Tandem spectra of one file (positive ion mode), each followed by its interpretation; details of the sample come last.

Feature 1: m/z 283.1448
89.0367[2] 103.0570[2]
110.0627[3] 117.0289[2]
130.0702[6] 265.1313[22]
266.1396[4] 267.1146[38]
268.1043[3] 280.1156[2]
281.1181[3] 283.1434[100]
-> Likely formula C17H18N2O2 ([M+H]+, ion C17H19N2O2+). (p = 0.90). RT = 532 s.
Peaks:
- 283.1434 C17H19N2O2+ precursor
- 267.1146 C16H15N2O2+
- 265.1313 C17H17N2O+
- 89.0367 C7H5+

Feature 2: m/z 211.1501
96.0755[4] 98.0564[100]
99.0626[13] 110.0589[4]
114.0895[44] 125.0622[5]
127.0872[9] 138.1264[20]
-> Not annotated. RT = 501 s

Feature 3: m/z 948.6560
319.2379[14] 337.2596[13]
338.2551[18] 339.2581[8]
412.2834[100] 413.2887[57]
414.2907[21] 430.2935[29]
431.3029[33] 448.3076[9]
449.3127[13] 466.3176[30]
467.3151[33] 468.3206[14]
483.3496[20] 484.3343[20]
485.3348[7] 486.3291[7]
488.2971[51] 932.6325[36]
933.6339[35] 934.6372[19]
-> [2M+NH4]+ of C26H43NO6: glycocholic acid, CC(CCC(=O)NCC(=O)O)C1CCC2C3C(O)CC4CC(O)CCC4(C)C3CC(O)C12C, or an isomer much like it. Class: Steroids and steroid derivatives. This ion alone may not settle the call. (p = 0.90). RT = 860 s.
Peaks:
- 934.6372 C51H88N3O12+
- 448.3076 C26H42NO5+

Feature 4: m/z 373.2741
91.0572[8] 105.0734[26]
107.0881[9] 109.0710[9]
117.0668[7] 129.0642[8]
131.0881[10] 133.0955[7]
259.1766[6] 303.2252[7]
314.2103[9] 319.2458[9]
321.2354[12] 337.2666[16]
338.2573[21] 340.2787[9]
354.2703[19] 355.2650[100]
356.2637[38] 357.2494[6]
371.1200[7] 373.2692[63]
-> Composition C24H37O3+; not identified further. (p = 0.94). RT = 873 s.
Peaks:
- 373.2692 C24H37O3+ precursor
- 355.2650 C24H35O2+

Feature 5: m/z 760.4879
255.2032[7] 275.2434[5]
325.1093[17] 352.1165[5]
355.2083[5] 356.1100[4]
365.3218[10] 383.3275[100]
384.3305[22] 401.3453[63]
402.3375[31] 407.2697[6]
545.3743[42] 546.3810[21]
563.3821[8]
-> Composition C39H70NO13+; not identified further. Class: Steroids and steroid derivatives. (p = 0.97). RT = 806 s.
Peaks:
- 563.3821 C29H55O10+
- 407.2697 C31H35+
- 402.3375 C26H44NO2+
- 383.3275 C27H43O+
- 365.3218 C27H41+
- 356.1100 C19H18NO6+
- 355.2083 C19H31O6+
- 352.1165 C20H18NO5+

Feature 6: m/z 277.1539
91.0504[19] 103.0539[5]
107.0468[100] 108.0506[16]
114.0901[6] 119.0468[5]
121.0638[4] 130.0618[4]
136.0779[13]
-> Level 3: C15H20N2O3 | [M+H]+ | Cyclo(Tyr-Leu) or isomer | CC(C)CC1NC(=O)C(Cc2ccc(O)cc2)NC1=O. RT = 427 s.
Peaks:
- 121.0638 C8H9O+
- 119.0468 C8H7O+
- 114.0901 C6H12NO+
- 107.0468 C7H7O+
- 103.0539 C8H7+
- 91.0504 C2H7N2O2+

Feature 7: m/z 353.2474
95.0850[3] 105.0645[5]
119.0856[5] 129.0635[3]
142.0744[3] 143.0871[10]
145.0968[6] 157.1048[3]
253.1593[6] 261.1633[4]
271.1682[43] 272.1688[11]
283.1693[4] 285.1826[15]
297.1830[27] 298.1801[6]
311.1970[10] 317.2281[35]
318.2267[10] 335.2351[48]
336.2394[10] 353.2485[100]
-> Composition C24H33O2+; not identified further. (p = 0.97). RT = 902 s.
Peaks:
- 353.2485 C24H33O2+ precursor
- 335.2351 C24H31O+
- 317.2281 C24H29+
- 311.1970 C21H27O2+
- 297.1830 C20H25O2+
- 285.1826 C19H25O2+
- 283.1693 C19H23O2+
- 271.1682 C18H23O2+
- 253.1593 C18H21O+
- 119.0856 C9H11+
- 95.0850 C7H11+

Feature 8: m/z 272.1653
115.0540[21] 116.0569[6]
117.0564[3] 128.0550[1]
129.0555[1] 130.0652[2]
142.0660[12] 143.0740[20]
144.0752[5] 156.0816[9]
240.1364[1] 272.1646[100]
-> Tentative composition C17H22NO2+. (p = 0.72). RT = 820 s.
Peaks:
- 272.1646 C17H22NO2+ precursor
- 240.1364 C16H18NO+
- 156.0816 C11H10N+
- 142.0660 C10H8N+
- 130.0652 C9H8N+
- 115.0540 C9H7+

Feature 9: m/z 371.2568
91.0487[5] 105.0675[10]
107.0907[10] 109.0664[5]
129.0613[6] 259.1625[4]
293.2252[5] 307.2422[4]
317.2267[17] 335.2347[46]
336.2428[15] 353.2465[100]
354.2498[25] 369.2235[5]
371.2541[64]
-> Composition C24H35O3+; not identified further. Class: Steroids and steroid derivatives. May be an in-source fragment. (p = 0.99). RT = 904 s.
Peaks:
- 371.2541 C24H35O3+ precursor
- 353.2465 C24H33O2+
- 335.2347 C24H31O+
- 317.2267 C24H29+
- 307.2422 C23H31+
- 293.2252 C22H29+
- 105.0675 C8H9+

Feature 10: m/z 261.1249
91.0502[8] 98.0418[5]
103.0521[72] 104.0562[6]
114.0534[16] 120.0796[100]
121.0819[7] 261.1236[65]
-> Tentative composition C14H17N2O3+. (p = 0.79). RT = 436 s.
Peaks:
- 261.1236 C14H17N2O3+ precursor
- 120.0796 C8H10N+
- 114.0534 C5H8NO2+
- 103.0521 C8H7+
- 91.0502 C2H7N2O2+

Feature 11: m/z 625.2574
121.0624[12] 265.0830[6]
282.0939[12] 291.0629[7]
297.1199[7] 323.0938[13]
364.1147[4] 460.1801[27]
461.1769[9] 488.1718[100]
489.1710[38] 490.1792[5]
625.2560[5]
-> Likely formula C36H36N2O8 ([M+H]+, ion C36H37N2O8+). (p = 0.98). RT = 734 s.
Structure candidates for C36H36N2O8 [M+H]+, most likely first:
- Cannabisin D, COc1cc(C2c3cc(O)c(OC)cc3C=C(C(=O)NCCc3ccc(O)cc3)C2C(=O)NCCc2ccc(O)cc2)ccc1O (0.11)
- COc1cc(C2c3cc(O)c(OC)cc3C(=CC(=O)NCCc3ccc(O)cc3)C2C(=O)NCCc2ccc(O)cc2)ccc1O (0.05)
- Grossamide or its isomer, COc1cc(C2Oc3c(OC)cc(C=CC(=O)NCCc4ccc(O)cc4)cc3C2C(=O)NCCc2ccc(O)cc2)ccc1O (0.03)
- COc1cc(C=C(C(=O)NCCc2ccc(O)cc2)C(=Cc2ccc(O)c(OC)c2)C(=O)NCCc2ccc(O)cc2)ccc1O (0.03)
- not listed (0.78)
Peaks:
- 625.2560 C36H37N2O8+ precursor
- 489.1710 C32H25O5+
- 488.1718 C28H26NO7+
- 461.1769 C31H25O4+
- 364.1147 C21H18NO5+
- 297.1199 C17H17N2O3+
- 282.0939 C13H16NO6+
- 121.0624 C8H9O+

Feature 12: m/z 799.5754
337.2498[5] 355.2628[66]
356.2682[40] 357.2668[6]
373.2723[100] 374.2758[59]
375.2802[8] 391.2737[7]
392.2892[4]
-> Composition C48H79O9+; not identified further. This ion alone may not settle the call. (p = 0.92). RT = 815 s.
Peaks:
- 373.2723 C24H37O3+
- 355.2628 C24H35O2+
- 337.2498 C24H33O+

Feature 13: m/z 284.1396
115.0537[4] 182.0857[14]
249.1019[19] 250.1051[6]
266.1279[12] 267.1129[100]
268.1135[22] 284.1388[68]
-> Likely formula C16H17N3O2 ([M+H]+, ion C16H18N3O2+). Class: Harmala alkaloids. (p = 0.99). RT = 396 s.
Structure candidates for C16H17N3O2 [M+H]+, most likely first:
- NC(=O)C(CCO)Cc1nccc2c1[nH]c1ccccc12 (in silico) (0.16)
- not listed (0.84)
Peaks:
- 284.1388 C16H18N3O2+ precursor
- 267.1129 C16H15N2O2+
- 266.1279 C16H16N3O+
- 249.1019 C16H13N2O+
- 115.0537 C9H7+

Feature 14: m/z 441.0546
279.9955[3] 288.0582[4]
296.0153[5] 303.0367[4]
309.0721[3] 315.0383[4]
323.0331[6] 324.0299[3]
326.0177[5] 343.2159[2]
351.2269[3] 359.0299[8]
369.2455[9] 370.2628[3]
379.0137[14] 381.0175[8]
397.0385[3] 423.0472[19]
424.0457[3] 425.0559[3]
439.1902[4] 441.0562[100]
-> C18H12ClF3N4O4, seen as [M+H]+; assigned to Delafloxacin, Nc1nc(-n2cc(C(=O)O)c(=O)c3cc(F)c(N4CC(O)C4)c(Cl)c32)c(F)cc1F. Class: Quinolines and derivatives. (p = 1.00). RT = 822 s.
Structure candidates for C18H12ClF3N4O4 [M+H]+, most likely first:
- Delafloxacin, Nc1nc(-n2cc(C(=O)O)c(=O)c3cc(F)c(N4CC(O)C4)c(Cl)c32)c(F)cc1F (1.00)
- not listed (0.00)
Peaks:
- 441.0562 C18H13ClF3N4O4+ precursor
- 423.0472 C18H11ClF3N4O3+
- 381.0175 C15H8ClF2N4O4+

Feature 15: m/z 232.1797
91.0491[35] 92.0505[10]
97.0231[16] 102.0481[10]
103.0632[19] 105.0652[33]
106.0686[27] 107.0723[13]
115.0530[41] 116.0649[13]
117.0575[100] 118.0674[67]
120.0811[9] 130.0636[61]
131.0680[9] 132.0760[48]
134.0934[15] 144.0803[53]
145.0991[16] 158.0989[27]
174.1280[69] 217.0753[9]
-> Composition C14H22N3+; not identified further. (p = 0.94). RT = 598 s.
Peaks:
- 174.1280 C12H16N+
- 145.0991 C11H13+
- 144.0803 C10H10N+
- 130.0636 C9H8N+
- 120.0811 C8H10N+
- 115.0530 C9H7+

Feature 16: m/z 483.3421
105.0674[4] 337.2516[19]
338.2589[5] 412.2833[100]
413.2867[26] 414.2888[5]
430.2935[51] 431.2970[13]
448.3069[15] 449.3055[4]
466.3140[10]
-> [M+NH4]+ of C26H43NO6: glycocholic acid, CC(CCC(=O)NCC(=O)O)C1CCC2C3C(O)CC4CC(O)CCC4(C)C3CC(O)C12C, or an isomer much like it. Class: Steroids and steroid derivatives. (p = 1.00). RT = 861 s.
Structure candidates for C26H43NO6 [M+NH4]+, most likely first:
- glycocholic acid, CC(CCC(=O)NCC(=O)O)C1CCC2C3C(O)CC4CC(O)CCC4(C)C3CC(O)C12C (0.36)
- CC(CCC(=O)NCC(=O)O)C1CCC2C3(O)CCC4CC(O)CCC4(C)C3CC(O)C12C (0.15)
- glycohyocholic acid, CC(CCC(=O)NCC(=O)O)C1CCC2C3C(O)C(O)C4CC(O)CCC4(C)C3CCC12C (0.13)
- CC(CCC(=O)NCC(=O)O)C1CCC2C3CC(O)C4CC(O)CCC4(C)C3CC(O)C12C (0.12)
- not listed (0.24)
Peaks:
- 466.3140 C26H44NO6+
- 448.3069 C26H42NO5+
- 430.2935 C26H40NO4+
- 412.2833 C26H38NO3+
- 337.2516 C24H33O+

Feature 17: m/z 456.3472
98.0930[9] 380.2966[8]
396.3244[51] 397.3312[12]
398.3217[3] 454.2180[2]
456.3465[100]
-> Likely formula C29H45NO3 ([M+H]+, ion C29H46NO3+). (p = 0.92). RT = 842 s.
Structure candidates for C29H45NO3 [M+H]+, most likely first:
- CC(=O)OC1CCC2(C)C(C1)C(=O)CC1C3CCC4C(C)C5CCC(C)CN5CC4C3CC12 (0.19)
- not listed (0.81)
Peaks:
- 456.3465 C29H46NO3+ precursor
- 396.3244 C27H42NO+
- 380.2966 C26H38NO+

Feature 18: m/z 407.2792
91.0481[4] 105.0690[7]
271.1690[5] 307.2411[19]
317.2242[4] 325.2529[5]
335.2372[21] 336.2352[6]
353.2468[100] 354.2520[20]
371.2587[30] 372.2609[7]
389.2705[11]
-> Composition C24H39O5+; not identified further. Class: Steroids and steroid derivatives. (p = 1.00). RT = 906 s.
Peaks:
- 389.2705 C24H37O4+
- 371.2587 C24H35O3+
- 353.2468 C24H33O2+
- 335.2372 C24H31O+
- 325.2529 C23H33O+
- 317.2242 C24H29+
- 307.2411 C23H31+
- 105.0690 C8H9+

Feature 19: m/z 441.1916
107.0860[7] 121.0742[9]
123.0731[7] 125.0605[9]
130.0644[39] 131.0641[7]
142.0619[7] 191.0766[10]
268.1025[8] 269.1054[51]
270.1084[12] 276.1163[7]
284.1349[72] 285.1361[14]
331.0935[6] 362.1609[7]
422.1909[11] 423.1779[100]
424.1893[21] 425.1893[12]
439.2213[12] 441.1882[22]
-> C19H22FN10O2+ fits the precursor and fragments; [M+H]+ of C19H21FN10O2. Structure not assigned. RT = 564 s.
Peaks:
- 441.1882 C19H22FN10O2+ precursor
- 423.1779 C19H20FN10O+
- 276.1163 C11H14N7O2+
- 142.0619 C5H8N3O2+
- 125.0605 C7H9O2+
- 121.0742 C7H9N2+

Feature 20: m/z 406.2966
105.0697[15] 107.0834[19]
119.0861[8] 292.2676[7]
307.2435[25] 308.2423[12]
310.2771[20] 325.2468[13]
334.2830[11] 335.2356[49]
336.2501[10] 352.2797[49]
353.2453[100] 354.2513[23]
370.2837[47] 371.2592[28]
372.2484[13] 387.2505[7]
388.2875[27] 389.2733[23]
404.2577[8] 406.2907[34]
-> Composition C24H40NO4+; not identified further. Class: Steroids and steroid derivatives. (p = 0.95). RT = 788 s.
Peaks:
- 406.2907 C24H40NO4+ precursor
- 372.2484 C23H34NO3+
- 371.2592 C24H35O3+
- 353.2453 C24H33O2+
- 352.2797 C21H38NO3+
- 336.2501 C20H34NO3+
- 335.2356 C24H31O+
- 307.2435 C23H31+
- 119.0861 C9H11+
- 107.0834 C8H11+
- 105.0697 C8H9+

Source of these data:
Species: Bacteria (unidentified marine isolate)
Acquired on: micrOTOF-Q II
Sample: extract: ethyl acetate; insecticidal activity class: C; method: C18 reverse phase, ESI positive, micrOTOF-Q II; medium: A1 liquid medium; material: bacterial culture extract
Data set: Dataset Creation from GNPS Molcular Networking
Keywords: Marine, Bacteria
